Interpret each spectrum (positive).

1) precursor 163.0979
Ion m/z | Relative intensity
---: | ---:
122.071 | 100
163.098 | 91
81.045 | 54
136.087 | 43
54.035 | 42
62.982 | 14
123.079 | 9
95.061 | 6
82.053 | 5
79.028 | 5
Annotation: The ion is C8H11N4+. Estimated probability 1.00. It comes off at 711 s.
Assigned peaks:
- m/z 163.098 C8H11N4+ precursor
- m/z 136.087 C7H10N3+ (loss of HCN)
- m/z 122.071 C6H8N3+ (loss of C2H3N)
- m/z 95.061 C5H7N2+ (loss of C3H4N2)
- m/z 81.045 C4H5N2+ (loss of C4H6N2)
- m/z 54.035 C3H4N+ (loss of C5H7N3)

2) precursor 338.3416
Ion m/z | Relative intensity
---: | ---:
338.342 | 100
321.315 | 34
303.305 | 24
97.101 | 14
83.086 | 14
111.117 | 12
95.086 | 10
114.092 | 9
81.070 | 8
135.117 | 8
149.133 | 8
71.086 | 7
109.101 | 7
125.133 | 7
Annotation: Ion C22H44NO+, likely [M+H]+ of C22H43NO; structure open. Class: Fatty Acyls. Estimated probability 1.00. It comes off at 713 s.
Assigned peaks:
- m/z 338.342 C22H44NO+ precursor
- m/z 321.315 C22H41O+ (loss of NH3)
- m/z 303.305 C22H39+ (loss of H2O + NH3)
- m/z 149.133 C11H17+ (loss of C11H27NO)
- m/z 135.117 C10H15+
- m/z 125.133 C9H17+
- m/z 114.092 C6H12NO+
- m/z 111.117 C8H15+
- m/z 109.101 C8H13+
- m/z 97.101 C7H13+
- m/z 95.086 C7H11+
- m/z 83.086 C6H11+
- m/z 81.070 C6H9+
- m/z 71.086 C5H11+

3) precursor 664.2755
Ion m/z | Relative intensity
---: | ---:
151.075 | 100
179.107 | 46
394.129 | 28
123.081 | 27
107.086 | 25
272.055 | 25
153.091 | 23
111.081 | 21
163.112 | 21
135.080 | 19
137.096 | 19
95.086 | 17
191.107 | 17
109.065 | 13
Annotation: The ion is C36H42NO11+. Estimated probability 0.91. It comes off at 715 s.
Assigned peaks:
- m/z 394.129 C22H20NO6+
- m/z 272.055 C14H10NO5+
- m/z 191.107 C12H15O2+
- m/z 179.107 C11H15O2+
- m/z 163.112 C11H15O+
- m/z 153.091 C9H13O2+
- m/z 151.075 C9H11O2+
- m/z 137.096 C9H13O+
- m/z 135.080 C9H11O+
- m/z 123.081 C8H11O+
- m/z 111.081 C7H11O+
- m/z 109.065 C7H9O+
- m/z 107.086 C8H11+
- m/z 95.086 C7H11+

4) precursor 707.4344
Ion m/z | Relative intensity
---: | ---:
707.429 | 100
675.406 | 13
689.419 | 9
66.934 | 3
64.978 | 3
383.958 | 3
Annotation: No confident match or formula. It comes off at 715 s.

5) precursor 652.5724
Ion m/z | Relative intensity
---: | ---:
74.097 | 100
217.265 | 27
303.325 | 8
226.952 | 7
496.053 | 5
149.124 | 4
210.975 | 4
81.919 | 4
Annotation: Unassigned. It comes off at 718 s.

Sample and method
Acquired on: Q Exactive HF
Preparation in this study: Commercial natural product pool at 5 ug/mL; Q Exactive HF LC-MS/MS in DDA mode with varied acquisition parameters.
Material: commercial natural products pool
Method: DDA, NCE 20
Dose: 5 ug/mL
Title: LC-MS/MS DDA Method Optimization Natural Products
